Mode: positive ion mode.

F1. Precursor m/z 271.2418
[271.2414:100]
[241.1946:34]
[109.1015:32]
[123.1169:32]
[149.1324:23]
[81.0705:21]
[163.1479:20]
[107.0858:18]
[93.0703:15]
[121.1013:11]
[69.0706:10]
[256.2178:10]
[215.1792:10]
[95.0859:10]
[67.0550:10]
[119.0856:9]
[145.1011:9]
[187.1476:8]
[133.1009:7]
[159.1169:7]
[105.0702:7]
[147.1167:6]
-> The ion is C20H31+. Collision energy 27.5.
Peak assignments: 67.0550 = C5H7+; 69.0706 = C5H9+; 81.0705 = C6H9+; 93.0703 = C7H9+; 95.0859 = C7H11+; 105.0702 = C8H9+; 107.0858 = C8H11+; 109.1015 = C8H13+; 119.0856 = C9H11+; 121.1013 = C9H13+; 123.1169 = C9H15+; 133.1009 = C10H13+; 145.1011 = C11H13+; 147.1167 = C11H15+; 149.1324 = C11H17+; 159.1169 = C12H15+; 163.1479 = C12H19+; 187.1476 = C14H19+ (C6H12 lost); 215.1792 = C16H23+ (C4H8 lost); 241.1946 = C18H25+ (C2H6 lost); 271.2414 = C20H31+ precursor

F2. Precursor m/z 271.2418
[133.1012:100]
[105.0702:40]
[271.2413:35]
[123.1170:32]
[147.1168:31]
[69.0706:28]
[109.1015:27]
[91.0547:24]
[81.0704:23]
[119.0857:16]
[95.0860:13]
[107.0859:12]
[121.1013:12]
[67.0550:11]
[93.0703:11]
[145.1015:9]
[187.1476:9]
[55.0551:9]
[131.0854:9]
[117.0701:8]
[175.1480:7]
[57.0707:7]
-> The ion is C20H31+. Collision energy 27.5.
Peak assignments: 55.0551 = C4H7+; 57.0707 = C4H9+; 67.0550 = C5H7+; 69.0706 = C5H9+; 81.0704 = C6H9+; 91.0547 = C7H7+; 93.0703 = C7H9+; 95.0860 = C7H11+; 105.0702 = C8H9+; 107.0859 = C8H11+; 109.1015 = C8H13+; 117.0701 = C9H9+; 119.0857 = C9H11+; 121.1013 = C9H13+; 123.1170 = C9H15+; 131.0854 = C10H11+; 133.1012 = C10H13+; 145.1015 = C11H13+; 147.1168 = C11H15+; 175.1480 = C13H19+ (C7H12 lost); 187.1476 = C14H19+ (C6H12 lost); 271.2413 = C20H31+ precursor

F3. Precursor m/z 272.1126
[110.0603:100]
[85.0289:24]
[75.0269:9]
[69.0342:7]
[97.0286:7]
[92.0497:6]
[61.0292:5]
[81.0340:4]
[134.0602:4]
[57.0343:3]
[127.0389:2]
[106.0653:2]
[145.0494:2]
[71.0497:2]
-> The ion is C12H18NO6+. Collision energy 27.5.
Peak assignments: 61.0292 = C2H5O2+; 69.0342 = C4H5O+; 85.0289 = C4H5O2+; 92.0497 = C6H6N+; 97.0286 = C5H5O2+; 110.0603 = C6H8NO+

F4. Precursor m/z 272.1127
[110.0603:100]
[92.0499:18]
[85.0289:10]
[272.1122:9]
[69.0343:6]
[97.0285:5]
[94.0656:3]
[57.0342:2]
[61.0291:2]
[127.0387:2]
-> The ion is C12H18NO6+. Collision energy 27.5.
Peak assignments: 69.0343 = C4H5O+; 85.0289 = C4H5O2+; 92.0499 = C6H6N+; 97.0285 = C5H5O2+; 110.0603 = C6H8NO+; 272.1122 = C12H18NO6+ precursor

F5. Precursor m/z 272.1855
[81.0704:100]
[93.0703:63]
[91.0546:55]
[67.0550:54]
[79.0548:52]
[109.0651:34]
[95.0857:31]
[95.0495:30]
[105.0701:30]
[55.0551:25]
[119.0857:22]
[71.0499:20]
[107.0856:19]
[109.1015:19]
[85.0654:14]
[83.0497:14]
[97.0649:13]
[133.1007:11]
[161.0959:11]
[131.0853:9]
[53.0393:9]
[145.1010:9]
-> Likely formula C14H22O4 ([M+NH4]+, ion C14H26NO4+). Collision energy 27.5.
Peak assignments: 53.0393 = C4H5+; 55.0551 = C4H7+; 67.0550 = C5H7+; 71.0499 = C4H7O+; 79.0548 = C6H7+; 81.0704 = C6H9+; 83.0497 = C5H7O+; 85.0654 = C5H9O+; 91.0546 = C7H7+; 93.0703 = C7H9+; 95.0495 = C6H7O+; 95.0857 = C7H11+; 97.0649 = C6H9O+; 105.0701 = C8H9+; 107.0856 = C8H11+; 109.0651 = C7H9O+; 109.1015 = C8H13+; 119.0857 = C9H11+; 131.0853 = C10H11+; 133.1007 = C10H13+; 145.1010 = C11H13+; 161.0959 = C11H13O+

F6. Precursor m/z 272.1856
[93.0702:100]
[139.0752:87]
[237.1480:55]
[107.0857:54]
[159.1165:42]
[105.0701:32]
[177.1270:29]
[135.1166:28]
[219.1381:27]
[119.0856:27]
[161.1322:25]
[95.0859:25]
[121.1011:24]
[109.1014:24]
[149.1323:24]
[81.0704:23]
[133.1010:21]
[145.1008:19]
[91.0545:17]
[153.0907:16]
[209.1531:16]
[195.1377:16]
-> Likely formula C14H22O4 ([M+NH4]+, ion C14H26NO4+). Collision energy 27.5.
Peak assignments: 81.0704 = C6H9+; 91.0545 = C7H7+; 93.0702 = C7H9+; 95.0859 = C7H11+; 105.0701 = C8H9+; 107.0857 = C8H11+; 109.1014 = C8H13+; 119.0856 = C9H11+; 121.1011 = C9H13+; 133.1010 = C10H13+; 135.1166 = C10H15+; 139.0752 = C8H11O2+; 145.1008 = C11H13+; 149.1323 = C11H17+; 153.0907 = C9H13O2+; 159.1165 = C12H15+; 161.1322 = C12H17+; 177.1270 = C12H17O+ (C2H9NO3 lost); 195.1377 = C12H19O2+ (C2H7NO2 lost); 209.1531 = C13H21O2+ (CH5NO2 lost); 219.1381 = C14H19O2+ (2 H2O + NH3 lost); 237.1480 = C14H21O3+ (H2O + NH3 lost)

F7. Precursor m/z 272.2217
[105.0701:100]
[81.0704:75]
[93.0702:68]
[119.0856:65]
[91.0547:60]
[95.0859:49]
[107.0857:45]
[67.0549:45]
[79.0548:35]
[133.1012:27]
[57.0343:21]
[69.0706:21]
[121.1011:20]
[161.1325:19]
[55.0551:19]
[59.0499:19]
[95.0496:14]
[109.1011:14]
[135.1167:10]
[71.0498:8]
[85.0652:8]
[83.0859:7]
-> Likely formula C15H26O3 ([M+NH4]+, ion C15H30NO3+). Collision energy 27.5.
Peak assignments: 55.0551 = C4H7+; 57.0343 = C3H5O+; 59.0499 = C3H7O+; 67.0549 = C5H7+; 69.0706 = C5H9+; 71.0498 = C4H7O+; 79.0548 = C6H7+; 81.0704 = C6H9+; 83.0859 = C6H11+; 85.0652 = C5H9O+; 91.0547 = C7H7+; 93.0702 = C7H9+; 95.0496 = C6H7O+; 95.0859 = C7H11+; 105.0701 = C8H9+; 107.0857 = C8H11+; 109.1011 = C8H13+; 119.0856 = C9H11+; 121.1011 = C9H13+; 133.1012 = C10H13+; 135.1167 = C10H15+; 161.1325 = C12H17+

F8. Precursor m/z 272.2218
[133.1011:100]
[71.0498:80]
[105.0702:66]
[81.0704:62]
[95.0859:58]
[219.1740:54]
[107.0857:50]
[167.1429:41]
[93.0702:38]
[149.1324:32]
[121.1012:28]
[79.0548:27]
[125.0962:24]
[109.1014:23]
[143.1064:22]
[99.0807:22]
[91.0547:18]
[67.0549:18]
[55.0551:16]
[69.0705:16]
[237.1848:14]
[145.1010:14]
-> Likely formula C15H26O3 ([M+NH4]+, ion C15H30NO3+). Collision energy 27.5.
Peak assignments: 55.0551 = C4H7+; 67.0549 = C5H7+; 69.0705 = C5H9+; 71.0498 = C4H7O+; 79.0548 = C6H7+; 81.0704 = C6H9+; 91.0547 = C7H7+; 93.0702 = C7H9+; 95.0859 = C7H11+; 99.0807 = C6H11O+; 105.0702 = C8H9+; 107.0857 = C8H11+; 109.1014 = C8H13+; 121.1012 = C9H13+; 125.0962 = C8H13O+; 133.1011 = C10H13+; 143.1064 = C8H15O2+; 145.1010 = C11H13+; 149.1324 = C11H17+; 167.1429 = C11H19O+; 219.1740 = C15H23O+ (2 H2O + NH3 lost); 237.1848 = C15H25O2+ (H2O + NH3 lost)

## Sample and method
Organism listed for the study: Illicium henryi
Acquired on: Q Exactive
Project: Reference metabolome of Illicium henryi, several tissues, redundant spectra removed
